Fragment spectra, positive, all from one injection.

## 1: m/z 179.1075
179.107/100.0 [C11H15O2+ precursor]
133.101/20.2 [C10H13+ loss of CH2O2]
161.096/13.4 [C11H13O+ loss of H2O]
107.086/13.2 [C8H11+ loss of C3H4O2]
177.091/7.0
121.065/6.6 [C8H9O+ loss of C3H6O]
119.086/5.5 [C9H11+ loss of C2H4O2]
93.070/5.4 [C7H9+ loss of C4H6O2]
105.070/4.4 [C8H9+ loss of C3H6O2]
120.081/3.6
ID: Formula only (level 4): ion C11H15O2+; adduct uncertain. RT 5.1 min.

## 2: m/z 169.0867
109.065/100.0 [C7H9O+ loss of C2H4O2]
169.086/88.1 [C9H13O3+ precursor]
91.055/44.9 [C7H7+ loss of C2H6O3]
81.071/32.3 [C6H9+ loss of C3H4O3]
137.060/29.3 [C8H9O2+ loss of CH4O]
151.075/17.2 [C9H11O2+ loss of H2O]
141.091/14.6 [C8H13O2+ loss of CO]
123.081/11.9 [C8H11O+ loss of CH2O2]
99.081/11.4 [C6H11O+ loss of C3H2O2]
95.050/8.4 [C6H7O+ loss of C3H6O2]
ID: The ion is C9H13O3+. Confidence 1.00. RT 5.3 min.

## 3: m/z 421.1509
421.149/100.0 [C21H25O9+ precursor]
403.140/30.9 [C21H23O8+ loss of H2O]
419.220/29.2
419.177/23.8
315.121/21.1
343.117/20.5 [C19H19O6+ loss of C2H6O3]
255.101/20.1 [C16H15O3+ loss of C5H10O6]
269.117/19.9 [C17H17O3+ loss of C4H8O6]
389.128/18.7
239.106/18.4 [C16H15O2+ loss of C5H10O7]
ID: The ion is C21H25O9+. Confidence 0.96. RT 5.3 min.

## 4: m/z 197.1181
179.107/100.0 [C11H15O2+ loss of H2O]
197.117/73.3 [C11H17O3+ precursor]
137.096/26.6 [C9H13O+ loss of C2H4O2]
137.060/25.2 [C8H9O2+ loss of C3H8O]
155.070/23.4 [C8H11O3+ loss of C3H6]
135.117/23.3 [C10H15+ loss of CH2O3]
107.086/19.6 [C8H11+ loss of C3H6O3]
139.075/18.5 [C8H11O2+ loss of C3H6O]
169.101/18.4
195.102/16.4
ID: The ion is C11H17O3+. Confidence 1.00. RT 5.4 min.

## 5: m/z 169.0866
109.065/100.0 [C7H9O+ loss of C2H4O2]
169.086/95.9 [C9H13O3+ precursor]
91.055/58.1 [C7H7+ loss of C2H6O3]
81.070/34.2 [C6H9+ loss of C3H4O3]
137.060/26.8 [C8H9O2+ loss of CH4O]
141.091/19.3 [C8H13O2+ loss of CO]
151.075/14.2 [C9H11O2+ loss of H2O]
99.081/12.1 [C6H11O+ loss of C3H2O2]
127.076/9.2 [C7H11O2+ loss of C2H2O]
110.068/6.8
ID: The ion is C9H13O3+. Confidence 1.00. RT 5.2 min.

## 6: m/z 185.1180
149.096/100.0 [C10H13O+ loss of 2 H2O]
167.107/49.1 [C10H15O2+ loss of H2O]
107.086/37.9 [C8H11+ loss of C2H6O3]
125.096/23.9 [C8H13O+ loss of C2H4O2]
121.101/22.8 [C9H13+ loss of CH2O2 + H2O]
131.086/18.2 [C10H11+ loss of 3 H2O]
93.070/13.0 [C7H9+ loss of C3H8O3]
109.065/11.5 [C7H9O+ loss of C3H8O2]
111.044/9.9 [C6H7O2+ loss of C4H10O]
150.100/9.6
ID: The ion is C10H17O3+. Confidence 1.00. RT 5.0 min.

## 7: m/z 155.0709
155.070/100.0 [C8H11O3+ precursor]
109.065/48.5 [C7H9O+ loss of CH2O2]
137.060/28.6 [C8H9O2+ loss of H2O]
113.964/27.9
81.070/27.1 [C6H9+ loss of C2H2O3]
95.050/22.9 [C6H7O+ loss of C2H4O2]
85.065/22.2 [C5H9O+ loss of C3H2O2]
113.060/18.9 [C6H9O2+ loss of C2H2O]
127.076/13.9 [C7H11O2+ loss of CO]
91.055/12.1 [C7H7+ loss of CH2O2 + H2O]
ID: The ion is C8H11O3+. Confidence 0.99. RT 5.2 min.

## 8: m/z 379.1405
379.138/100.0 [C19H23O8+ precursor]
215.107/36.0 [C14H15O2+ loss of C5H8O6]
243.102/36.0 [C15H15O3+ loss of C4H8O5]
377.209/33.9
201.091/33.4 [C13H13O2+ loss of C6H10O6]
257.117/33.4 [C16H17O3+ loss of C3H6O5]
301.106/33.2 [C17H17O5+ loss of C2H6O3]
245.117/32.9 [C15H17O3+ loss of C4H6O5]
259.096/32.5 [C15H15O4+ loss of C4H8O4]
377.170/32.0
ID: The ion is C19H23O8+. Confidence 0.91. RT 5.3 min.

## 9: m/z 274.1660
239.128/100.0 [C13H19O4+ loss of H2O + NH3]
113.060/90.5 [C6H9O2+ loss of C7H15NO3]
193.123/88.4 [C12H17O2+ loss of CH7NO3]
257.139/78.8 [C13H21O5+ loss of NH3]
211.133/64.0 [C12H19O3+ loss of CH5NO2]
221.117/52.4 [C13H17O3+ loss of 2 H2O + NH3]
213.091/49.6
111.081/46.1 [C7H11O+ loss of C6H13NO4]
215.107/42.6
101.060/42.0 [C5H9O2+ loss of C8H15NO3]
ID: C13H24NO5+; most likely C13H20O5 as [M+NH4]+. No structure assigned. Confidence 0.99. RT 5.2 min.

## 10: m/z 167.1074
149.096/100.0 [C10H13O+ loss of H2O]
107.086/65.3 [C8H11+ loss of C2H4O2]
167.107/48.3 [C10H15O2+ precursor]
131.086/28.3 [C10H11+ loss of 2 H2O]
121.101/24.8 [C9H13+ loss of CH2O2]
109.065/22.7 [C7H9O+ loss of C3H6O]
93.070/16.4 [C7H9+ loss of C3H6O2]
79.055/13.5 [C6H7+ loss of C4H8O2]
105.070/12.6 [C8H9+ loss of C2H6O2]
125.096/9.7 [C8H13O+ loss of C2H2O]
ID: The ion is C10H15O2+. Confidence 1.00. RT 5.1 min.

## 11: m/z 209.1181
209.117/100.0 [C12H17O3+ precursor]
149.096/40.3 [C10H13O+ loss of C2H4O2]
149.060/36.3 [C9H9O2+ loss of C3H8O]
191.107/31.5 [C12H15O2+ loss of H2O]
163.112/24.8 [C11H15O+ loss of CH2O2]
145.101/20.0 [C11H13+ loss of CH2O2 + H2O]
207.102/15.5
207.138/12.1
121.065/11.9 [C8H9O+ loss of C4H8O2]
121.101/10.4 [C9H13+ loss of C3H4O3]
ID: The ion is C12H17O3+. Confidence 1.00. RT 5.4 min.

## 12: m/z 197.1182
197.117/100.0 [C11H17O3+ precursor]
179.107/76.3 [C11H15O2+ loss of H2O]
135.117/35.9 [C10H15+ loss of CH2O3]
107.086/20.1 [C8H11+ loss of C3H6O3]
161.096/19.1 [C11H13O+ loss of 2 H2O]
133.101/16.8 [C10H13+ loss of CH2O2 + H2O]
121.065/9.8 [C8H9O+ loss of C3H8O2]
137.060/9.8 [C8H9O2+ loss of C3H8O]
180.110/8.7
137.096/8.6 [C9H13O+ loss of C2H4O2]
ID: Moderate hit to Loliolide, CC1(C)CC(O)CC2(C)OC(=O)C=C12; C11H16O3 as [M+H]+. The formula is firmer than the structure. RT 5.1 min.

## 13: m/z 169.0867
141.091/100.0 [C8H13O2+ loss of CO]
109.065/86.7 [C7H9O+ loss of C2H4O2]
169.086/72.3 [C9H13O3+ precursor]
107.050/65.6 [C7H7O+ loss of C2H6O2]
149.096/44.9
107.086/39.2 [C8H11+ loss of CH2O3]
123.081/31.5 [C8H11O+ loss of CH2O2]
81.070/31.2 [C6H9+ loss of C3H4O3]
167.107/26.6
137.060/25.8 [C8H9O2+ loss of CH4O]
ID: The ion is C9H13O3+. Confidence 0.99. RT 5.4 min.

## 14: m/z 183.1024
109.065/100.0 [C7H9O+ loss of C3H6O2]
123.081/37.2 [C8H11O+ loss of C2H4O2]
183.102/9.7 [C10H15O3+ precursor]
110.068/6.5
151.075/5.8 [C9H11O2+ loss of CH4O]
113.964/5.7
123.044/5.2 [C7H7O2+ loss of C3H8O]
95.086/5.0 [C7H11+ loss of C3H4O3]
155.086/3.5
165.091/3.3
ID: The ion is C10H15O3+. Confidence 1.00. RT 5.3 min.

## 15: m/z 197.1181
197.117/100.0 [C11H17O3+ precursor]
179.107/76.6 [C11H15O2+ loss of H2O]
135.117/37.0 [C10H15+ loss of CH2O3]
107.086/19.1 [C8H11+ loss of C3H6O3]
124.076/18.3
133.101/17.2 [C10H13+ loss of CH2O2 + H2O]
161.096/16.2 [C11H13O+ loss of 2 H2O]
180.110/7.5
138.092/7.4
93.070/7.0 [C7H9+ loss of C4H8O3]
ID: [M+H]+ of C11H16O3. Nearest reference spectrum Loliolide, C1(C)(C)CC(O)CC2(C)OC(=O)C=C12; the fit is partial, so an isomer is as likely. RT 5.2 min.

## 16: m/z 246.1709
169.086/100.0 [C9H13O3+ loss of C3H11NO]
109.065/83.4 [C7H9O+ loss of C5H15NO3]
193.122/78.8 [C12H17O2+ loss of 2 H2O + NH3]
209.117/75.2
181.086/66.2
153.091/64.3 [C9H13O2+ loss of C3H11NO2]
115.039/54.7 [C5H7O3+ loss of C7H17NO]
187.076/49.3
185.096/47.8
135.081/45.5 [C9H11O+ loss of C3H13NO3]
ID: The ion is C12H24NO4+. Confidence 1.00. RT 5.4 min.

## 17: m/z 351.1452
351.144/100.0 [C18H23O7+ precursor]
201.091/63.1 [C13H13O2+ loss of C5H10O5]
245.117/61.9 [C15H17O3+ loss of C3H6O4]
320.113/59.9
333.131/59.0
231.102/58.1 [C14H15O3+ loss of C4H8O4]
273.111/57.5 [C16H17O4+ loss of C2H6O3]
203.107/57.5 [C13H15O2+ loss of C5H8O5]
229.086/50.8 [C14H13O3+ loss of C4H10O4]
173.096/50.7 [C12H13O+ loss of C6H10O6]
ID: C18H23O7+; most likely C18H22O7 as [M+H]+. No structure assigned. Confidence 0.91. RT 5.3 min.

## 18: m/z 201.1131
141.091/100.0 [C8H13O2+ loss of C2H4O2]
109.065/43.1 [C7H9O+ loss of C3H8O3]
169.086/24.5 [C9H13O3+ loss of CH4O]
123.081/22.8 [C8H11O+ loss of C2H6O3]
137.060/16.9 [C8H9O2+ loss of C2H8O2]
173.096/16.1
199.112/16.1
151.075/13.0 [C9H11O2+ loss of CH6O2]
183.102/12.5 [C10H15O3+ loss of H2O]
199.075/11.5
ID: C10H17O4+; most likely C10H16O4 as [M+H]+. No structure assigned. Confidence 0.96. RT 5.3 min.

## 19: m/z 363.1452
243.102/100.0 [C15H15O3+ loss of C4H8O4]
285.111/96.8
257.117/91.9 [C16H17O3+ loss of C3H6O4]
215.107/89.7 [C14H15O2+ loss of C5H8O5]
361.220/88.3
213.091/88.2 [C14H13O2+ loss of C5H10O5]
271.095/82.7 [C16H15O4+ loss of C3H8O3]
201.091/81.1 [C13H13O2+ loss of C6H10O5]
317.136/80.8
229.086/80.5 [C14H13O3+ loss of C5H10O4]
ID: C19H23O7+; most likely C19H22O7 as [M+H]+. No structure assigned. Confidence 0.90. RT 5.1 min.
Chance of each structure for C19H22O7 [M+H]+: Nagilactone C, CC(C)c1oc(=O)cc2c1C(O)C1OC(=O)C3(C)C(O)C4OC4C2(C)C13: 14% | other: 86%

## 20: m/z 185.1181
149.096/100.0 [C10H13O+ loss of 2 H2O]
167.107/75.0 [C10H15O2+ loss of H2O]
107.086/53.6 [C8H11+ loss of C2H6O3]
57.034/52.3 [C3H5O+ loss of C7H12O2]
121.101/40.0 [C9H13+ loss of CH2O2 + H2O]
109.065/37.6 [C7H9O+ loss of C3H8O2]
123.081/30.1 [C8H11O+ loss of C2H6O2]
183.117/27.5
93.070/26.7 [C7H9+ loss of C3H8O3]
127.039/25.8 [C6H7O3+ loss of C4H10]
ID: C10H17O3+; most likely C10H16O3 as [M+H]+. No structure assigned. Confidence 0.77. RT 5.4 min.

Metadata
Listed for the study as a whole: Synechococcus, environmental samples
MS platform: Q Exactive HF-X
Preparation in this study: Solid-phase extracted (PPL) marine DOM samples; LC-MS/MS on Q Exactive HF-X, positive ionisation, MS2 acquisition.
Study design: Interlaboratory comparison of LC-MS analysis of marine dissolved organic matter and algal extracts. Runs are replicate injections of DOM samples and blanks from one lab in positive mode.
Method: positive mode, MS2, Q Exactive HF-X
Data set: DOM Interlab-LCMS 2021 - lab 18
Keywords: DOM, Interlab LCMS
MassIVE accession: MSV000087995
